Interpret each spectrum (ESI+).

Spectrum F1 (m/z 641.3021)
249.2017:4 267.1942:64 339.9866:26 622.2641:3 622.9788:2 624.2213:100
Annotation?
No confident match or formula. Retention time: 52.8 min.

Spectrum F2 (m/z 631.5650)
91.0539:3 93.0695:16[C7H9+] 95.0852:100[C7H11+] 97.1009:33[C7H13+] 99.0802:3 105.0697:3 107.0853:16[C8H11+] 109.1010:67[C8H13+] 111.0801:3 111.1165:13[C8H15+] 113.0958:3 119.0854:5[C9H11+] 121.1010:26[C9H13+] 123.1168:37[C9H15+] 125.1323:3 133.1011:7[C10H13+] 135.1168:22[C10H15+] 137.1324:19[C10H17+] 147.1169:7[C11H15+] 149.1324:11[C11H17+] 151.1480:9[C11H19+] 161.1324:6[C12H17+] 163.1480:6[C12H19+] 165.1634:4 175.1477:4[C13H19+] 177.1637:5[C13H21+] 189.1631:3 191.1788:4[C14H23+] 249.2576:3 265.2534:4 267.2679:8[C18H35O+] 273.2574:4 291.2683:20[C20H35O+] 293.2843:4 341.3027:2 631.5653:91[C41H75O4+ precursor]
Annotation?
Ion formula probably C41H75O4+. Retention time: 53.0 min.

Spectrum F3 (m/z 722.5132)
91.0539:12[C7H7+] 93.0696:11[C7H9+] 95.0853:10[C7H11+] 97.0646:4 105.0697:9[C8H9+] 107.0854:10[C8H11+] 109.1010:5[C8H13+] 117.0698:10[C9H9+] 119.0855:15[C9H11+] 121.1011:9[C9H13+] 129.0547:11[C6H9O3+] 129.0699:4[C10H9+] 131.0856:16[C10H11+] 133.1013:11[C10H13+] 135.1170:6[C10H15+] 143.0856:4[C11H11+] 145.1012:10[C11H13+] 146.9818:10 147.1169:6[C11H15+] 157.1012:4[C12H13+] 159.1169:10[C12H15+] 161.1324:4[C12H17+] 171.1169:4 173.1326:6[C13H17+] 184.0734:76[C5H15NO4P+] 185.0770:17 185.1324:4[C14H17+] 186.0777:5 197.1316:3 201.1640:11[C15H21+] 266.2843:23[C18H36N+] 267.2105:4 359.2581:100[C23H35O3+] 361.2735:6[C23H37O3+] 364.2610:40[C18H39NO4P+] 597.4853:3
Identity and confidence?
The ion is C41H73NO7P+. Class: Glycerophospholipids. Confidence 1.00. Retention time: 53.0 min.

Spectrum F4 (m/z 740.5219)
91.0539:6[C7H7+] 93.0696:4[C7H9+] 95.0853:10[C7H11+] 97.1010:3 105.0697:5[C8H9+] 107.0855:3 109.1011:7[C8H13+] 117.0697:4 119.0855:9[C9H11+] 121.1013:3 123.1168:4[C9H15+] 131.0855:4 133.1012:7[C10H13+] 137.1326:3 145.1013:3 147.1166:3 157.1013:2 161.1325:2 171.1168:2 175.1479:2 184.0734:30[C5H15NO4P+] 203.1796:14[C15H23+] 239.2370:9[C16H31O+] 269.2263:4 282.2794:3 313.2738:83[C19H37O3+] 330.2794:8[C22H36NO+] 361.2742:4 367.2841:6[C22H39O4+] 599.5032:100[C39H67O4+]
What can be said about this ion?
The ion is C41H75NO8P+. Class: Glycerophospholipids. Confidence 1.00. Retention time: 53.4 min.

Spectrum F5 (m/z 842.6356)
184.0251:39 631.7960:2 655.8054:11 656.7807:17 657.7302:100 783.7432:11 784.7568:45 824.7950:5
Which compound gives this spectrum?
Not annotated. Retention time: 53.6 min.

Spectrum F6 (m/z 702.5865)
184.0733:51[C9H12O4+•] 256.2634:9[C16H34NO+] 266.2841:10[C18H36N+] 284.2946:24[C18H38NO+] 302.3052:8[C18H40NO2+] 504.5135:6[C34H66NO+] 522.5241:100[C34H68NO2+] 540.5360:5
What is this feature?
Lipid HexCer 34:0;O2 (C40H79NO8, [M+H]+), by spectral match. Compound class: hexosylceramide. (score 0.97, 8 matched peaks). Retention time: 53.7 min.

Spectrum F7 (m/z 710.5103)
91.0539:10[C7H7+] 93.0696:10[C7H9+] 95.0853:11[C7H11+] 97.0646:4 105.0697:11[C8H9+] 107.0855:9[C8H11+] 109.1010:5[C8H13+] 117.0698:7[C9H9+] 119.0855:17[C9H11+] 121.1011:11[C9H13+] 123.0806:3 123.1167:3 129.0547:15[C6H9O3+] 131.0855:9[C10H11+] 133.1013:14[C10H13+] 135.1169:5[C10H15+] 143.0855:3 145.1013:6[C11H13+] 146.9818:4 147.1169:8[C11H15+] 157.1012:7[C12H13+] 159.1169:4[C12H15+] 161.1325:5[C12H17+] 171.1168:8[C13H15+] 175.1481:5[C13H19+] 184.0732:3 185.1326:4[C14H17+] 189.1640:4[C14H21+] 203.1797:23[C15H23+] 252.2686:30[C17H34N+] 269.2264:11[C20H29+] 270.2790:3 347.2577:3 350.2456:40[C17H37NO4P+] 361.2737:100[C23H37O3+] 424.2828:3
What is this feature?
The ion is C40H73NO7P+. Class: Glycerophospholipids. Confidence 1.00. Retention time: 53.7 min.

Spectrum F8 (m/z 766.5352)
91.0539:5[C7H7+] 93.0696:4[C7H9+] 95.0853:9[C7H11+] 97.1009:3 105.0697:4[C8H9+] 107.0855:3 109.1011:6[C8H13+] 117.0699:4 119.0855:6[C9H11+] 121.1012:6[C9H13+] 123.1169:3 131.0856:5[C10H11+] 133.1013:6[C10H13+] 135.1169:4[C10H15+] 145.1013:3 147.1168:3 149.1326:3 159.1171:2 161.1324:2 171.1168:2 184.0734:57[C5H15NO4P+] 201.1638:2 203.1797:8[C15H23+] 239.2373:2 265.2528:7[C18H33O+] 313.2742:2 330.2794:5[C22H36NO+] 339.2894:43[C21H39O3+] 356.2944:2 361.2740:2 393.3004:3 625.5189:100[C41H69O4+] 668.4761:5
What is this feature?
The ion is C43H77NO8P+. Class: Glycerophospholipids. Confidence 0.99. Retention time: 53.8 min.

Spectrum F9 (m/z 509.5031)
253.2641:15[C16H33N2+] 254.2479:98[C16H32NO+] 271.2746:14[C16H35N2O+] 281.2955:16[C18H37N2+] 282.2793:100[C18H36NO+] 299.3058:12[C18H39N2O+]
Which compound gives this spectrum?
Ion C32H65N2O2+, likely [M+H]+ of C32H64N2O2; structure open. Class: Fatty Acyls. Confidence 0.92. Retention time: 54.1 min.
Ranked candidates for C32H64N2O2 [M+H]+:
- N-[2-(tetradecanoylamino)ethyl]hexadecanamide, CCCCCCCCCCCCCCCC(=O)NCCNC(=O)CCCCCCCCCCCCC, p=0.50
- other, p=0.50

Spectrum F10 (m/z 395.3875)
95.0853:22[C7H11+] 97.1009:14[C7H13+] 103.0753:5[C5H11O2+] 109.1010:17[C8H13+] 111.1168:10[C8H15+] 121.1011:3 123.1168:11[C9H15+] 125.0961:4 125.1324:4[C9H17+] 135.1169:5[C10H15+] 137.1325:6[C10H17+] 139.1119:4[C9H15O+] 149.1324:4[C11H17+] 151.1481:2 153.1274:4[C10H17O+] 163.1480:3 167.1433:3 173.1538:2 177.1642:2 181.1587:3 191.1796:2 201.1855:3 215.2002:3 229.2163:3 243.2325:2 257.2478:3 271.2635:2 303.3045:2 305.3204:4[C22H41+ (C4H10O2 lost)] 321.3144:3 323.3309:6[C22H43O+ (C4H8O lost)] 341.3412:92[C22H45O2+ (C4H6 lost)] 395.3880:100[C26H51O2+ precursor]
Identity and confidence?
Ion formula probably C26H51O2+. Confidence 0.89. Retention time: 54.4 min.

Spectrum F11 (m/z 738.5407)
93.0696:5[C7H9+] 95.0853:11[C7H11+] 97.0646:6[C6H9O+] 97.1009:4[C7H13+] 107.0854:4[C8H11+] 109.1010:6[C8H13+] 121.1012:9[C9H13+] 123.1167:3 135.1170:6[C10H15+] 146.9818:100[C2H5NaO4P+] 149.1325:2 184.0735:7 185.0762:2 237.2217:3 279.2682:34[C19H35O+] 533.4922:5 555.4739:4 679.4662:8[C37H69NaO7P+ (C3H9N lost)]
Best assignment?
Ion C40H78NNaO7P+, likely [M+Na]+ of C40H78NO7P; structure open. Class: Glycerophospholipids. Confidence 0.94. Retention time: 54.5 min.

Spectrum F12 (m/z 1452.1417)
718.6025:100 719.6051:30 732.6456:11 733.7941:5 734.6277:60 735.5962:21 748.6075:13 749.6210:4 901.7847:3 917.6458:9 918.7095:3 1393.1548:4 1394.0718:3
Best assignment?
No confident match or formula. Retention time: 55.0 min.

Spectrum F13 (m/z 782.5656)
146.9819:100[C2H5NaO4P+] 184.0735:12 265.2531:3 441.2384:2 467.2538:6[C23H41NaO6P+] 577.5192:56 599.5010:90 723.4943:29[C39H73NaO8P+ (C3H9N lost)] 782.5673:11[C42H82NNaO8P+ precursor]
What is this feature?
Lipid PC 34:1 (C42H82NO8P, [M+Na]+); chains and positions are not fixed. Confidence 0.97. Retention time: 55.3 min.

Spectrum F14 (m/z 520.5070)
252.2688:14[C17H34N+] 253.2724:12 256.2637:2 257.2676:2 264.2687:94[C18H34N+] 265.2718:100 282.2794:21[C18H36NO+] 283.2825:20 503.5019:3
Identity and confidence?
ceramide; Cer 18:1;O2/16:0; C34H67NO3; [M+H-H2O]+. Retention time: 55.9 min.

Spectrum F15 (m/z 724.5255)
93.0696:7[C7H9+] 95.0853:9[C7H11+] 97.0645:4 105.0697:8[C8H9+] 107.0854:7[C8H11+] 109.1010:4[C8H13+] 117.0698:6[C9H9+] 119.0855:14[C9H11+] 121.1011:9[C9H13+] 123.1168:2 129.0547:11[C6H9O3+] 129.0698:2 131.0855:7[C10H11+] 133.1012:10[C10H13+] 135.1169:5[C10H15+] 145.1013:4[C11H13+] 146.9818:4 147.1169:6[C11H15+] 149.1327:2 157.1012:5[C12H13+] 159.1169:3 161.1327:4 171.1169:5[C13H15+] 175.1481:4 185.1325:4 187.1483:2 189.1640:2 201.1643:2 203.1795:18[C15H23+] 266.2844:21[C18H36N+] 269.2265:8[C20H29+] 279.2687:2 284.2951:2 361.2737:100[C23H37O3+] 364.2610:38[C18H39NO4P+] 438.2977:3
What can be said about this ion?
The ion is C41H75NO7P+. Class: Glycerophospholipids. Confidence 1.00. Retention time: 55.9 min.

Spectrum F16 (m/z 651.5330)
91.0539:100[C7H7+] 93.0695:57[C7H9+] 95.0489:6[C6H7O+] 95.0852:81[C7H11+] 97.1009:18[C7H13+] 105.0447:10 105.0697:61[C8H9+] 107.0854:24[C8H11+] 109.1010:40[C8H13+] 111.1168:8[C8H15+] 115.0543:10[C9H7+] 117.0697:59[C9H9+] 119.0855:50[C9H11+] 121.1011:13[C9H13+] 123.1168:16[C9H15+] 128.0621:7 129.0699:27[C10H9+] 131.0855:69[C10H11+] 133.1012:27[C10H13+] 135.1168:7[C10H15+] 137.1325:6[C10H17+] 141.0700:7[C11H9+] 143.0855:22[C11H11+] 145.1012:38[C11H13+] 147.1169:11[C11H15+] 155.0858:9[C12H11+] 157.1011:13[C12H13+] 159.1168:21[C12H15+] 161.1324:7[C12H17+] 167.0856:4[C13H11+] 169.1016:7[C13H13+] 171.1169:10[C13H15+] 173.1324:9[C13H17+] 183.1167:7[C14H15+] 185.1324:5[C14H17+] 201.1644:4[C15H21+]
Best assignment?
Ion C43H71O4+, likely [M+H-H2O]+ of C43H72O5; structure open. Class: Glycerolipids. Confidence 0.95. Retention time: 56.2 min.

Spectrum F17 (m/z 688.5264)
95.0853:4 97.1009:3 109.1010:3 121.1011:4[C9H13+] 135.1169:5[C10H15+] 149.1325:2 251.2370:3 252.2684:3 266.2843:9[C18H36N+] 311.2582:6[C19H35O3+] 325.2737:100[C20H37O3+] 339.2892:32[C21H39O3+] 350.2456:5[C17H37NO4P+] 364.2610:16[C18H39NO4P+]
What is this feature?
Ion C38H75NO7P+, likely [M+H]+ of C38H74NO7P; structure open. Class: Glycerophospholipids. Confidence 1.00. Retention time: 56.4 min.

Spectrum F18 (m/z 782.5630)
124.9998:3 146.9818:85[C2H5NaO4P+] 184.0734:100 185.0769:4 265.2527:2 467.2535:5[C23H41NaO6P+] 577.5189:46 599.5007:73[C37H68NaO4+] 723.4939:23[C39H73NaO8P+ (C3H9N lost)] 782.5678:9[C42H82NNaO8P+ precursor]
Best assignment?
The ion is C42H82NNaO8P+. Class: Glycerophospholipids. Confidence 0.97. Retention time: 56.4 min.

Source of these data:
Species: Homo sapiens
Mass spectrometer: LTQ Orbitrap Velos
Material: Calu-3 2B4 cells
Treatment: MERS-CoV delta35 mutant infection
Time: 12 hours
Method: lipidomics, positive mode
Project: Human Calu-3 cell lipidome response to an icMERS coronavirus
